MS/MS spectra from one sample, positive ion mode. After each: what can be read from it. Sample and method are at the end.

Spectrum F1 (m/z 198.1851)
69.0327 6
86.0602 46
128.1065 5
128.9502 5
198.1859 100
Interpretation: Likely formula C12H23NO ([M+H]+, ion C12H24NO+). Confidence 0.91. It comes off at 248 s.
Possible structures for C12H23NO [M+H]+ (probability): N-Octyl-2-pyrrolidone, CCCCCCCCN1CCCC1=O, p=0.35 | Azacyclotridecan-2-one, O=C1CCCCCCCCCCCN1, p=0.04 | none of these, p=0.61
Peak formulas, by exact mass: 198.1859 = C12H24NO+ precursor | 128.1065 = C7H14NO+ loss of C5H10 | 86.0602 = C4H8NO+ loss of C8H16 | 69.0327 = C4H5O+ loss of C8H19N

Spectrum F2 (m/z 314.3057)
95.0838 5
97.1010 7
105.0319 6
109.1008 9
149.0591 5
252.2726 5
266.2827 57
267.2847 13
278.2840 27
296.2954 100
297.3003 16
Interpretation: Likely formula C19H39NO2 ([M+H]+, ion C19H40NO2+). Confidence 0.96. It comes off at 282 s.
Peak formulas, by exact mass: 296.2954 = C19H38NO+ loss of H2O | 278.2840 = C19H36N+ loss of 2 H2O | 109.1008 = C8H13+ | 97.1010 = C7H13+

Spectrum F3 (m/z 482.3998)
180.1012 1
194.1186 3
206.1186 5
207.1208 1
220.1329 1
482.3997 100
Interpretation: Formula C32H51NO2 ([M+H]+), rings plus double bonds: 8. No structure assigned. It comes off at 406 s.
Peak formulas, by exact mass: 482.3997 = C32H52NO2+ precursor | 220.1329 = C13H18NO2+ | 206.1186 = C12H16NO2+ | 194.1186 = C11H16NO2+ | 180.1012 = C10H14NO2+

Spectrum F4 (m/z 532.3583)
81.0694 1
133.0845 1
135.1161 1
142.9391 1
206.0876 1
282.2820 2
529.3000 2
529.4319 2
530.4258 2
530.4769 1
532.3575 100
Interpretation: No confident match or formula. It comes off at 469 s.

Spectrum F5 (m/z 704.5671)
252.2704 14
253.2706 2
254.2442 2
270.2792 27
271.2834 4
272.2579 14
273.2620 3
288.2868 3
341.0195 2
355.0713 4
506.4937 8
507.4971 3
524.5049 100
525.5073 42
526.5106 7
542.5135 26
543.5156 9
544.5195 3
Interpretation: Likely formula C39H77NO9 ([M+H]+, ion C39H78NO9+). Class: Sphingolipids. Confidence 0.99. It comes off at 501 s.
Peak formulas, by exact mass: 542.5135 = C33H68NO4+ loss of C6H10O5 | 524.5049 = C33H66NO3+ loss of C6H12O6 | 506.4937 = C33H64NO2+ loss of C6H14O7 | 272.2579 = C16H34NO2+ | 270.2792 = C17H36NO+

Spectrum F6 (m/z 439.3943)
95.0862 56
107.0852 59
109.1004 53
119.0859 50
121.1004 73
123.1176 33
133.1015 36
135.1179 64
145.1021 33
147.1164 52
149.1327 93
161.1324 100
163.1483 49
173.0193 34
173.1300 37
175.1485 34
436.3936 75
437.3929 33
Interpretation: Composition C31H51O+; not identified further. Confidence 1.00. It comes off at 510 s.
Peak formulas, by exact mass: 175.1485 = C13H19+ | 163.1483 = C12H19+ | 161.1324 = C12H17+ | 149.1327 = C11H17+ | 147.1164 = C11H15+ | 145.1021 = C11H13+ | 135.1179 = C10H15+ | 133.1015 = C10H13+ | 123.1176 = C9H15+ | 121.1004 = C9H13+ | 119.0859 = C9H11+ | 109.1004 = C8H13+ | 107.0852 = C8H11+ | 95.0862 = C7H11+

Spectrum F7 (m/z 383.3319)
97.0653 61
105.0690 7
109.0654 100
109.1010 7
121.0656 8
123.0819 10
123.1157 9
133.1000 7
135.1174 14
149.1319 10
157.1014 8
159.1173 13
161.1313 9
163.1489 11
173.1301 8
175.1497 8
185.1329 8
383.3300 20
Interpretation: Composition C27H43O+; not identified further. Class: Steroids and steroid derivatives. Confidence 1.00. It comes off at 512 s.
Possible structures for C27H42O [M+H]+ (probability): CC(C)=CCCC(C)C1CCC2C3CC=C4CC(=O)CCC4(C)C3CCC12C, p=0.30 | CCC(C)C=CC(C)C1CCC2C3CCC4=CC(=O)CCC4(C)C3CCC12C, p=0.06 | none of these, p=0.64
Peak formulas, by exact mass: 383.3300 = C27H43O+ precursor | 185.1329 = C14H17+ loss of C13H26O | 163.1489 = C12H19+ | 159.1173 = C12H15+ | 157.1014 = C12H13+ | 149.1319 = C11H17+ | 135.1174 = C10H15+ | 121.0656 = C8H9O+ | 109.1010 = C8H13+ | 109.0654 = C7H9O+ | 97.0653 = C6H9O+

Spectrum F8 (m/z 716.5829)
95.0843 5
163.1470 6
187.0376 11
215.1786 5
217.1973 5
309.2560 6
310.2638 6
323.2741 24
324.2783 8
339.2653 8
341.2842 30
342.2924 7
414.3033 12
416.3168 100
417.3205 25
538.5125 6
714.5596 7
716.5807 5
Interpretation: Composition C44H78NO6+; not identified further. Confidence 0.92. It comes off at 524 s.
Peak formulas, by exact mass: 716.5807 = C44H78NO6+ precursor | 416.3168 = C26H42NO3+ | 341.2842 = C24H37O+ | 323.2741 = C24H35+ | 215.1786 = C16H23+
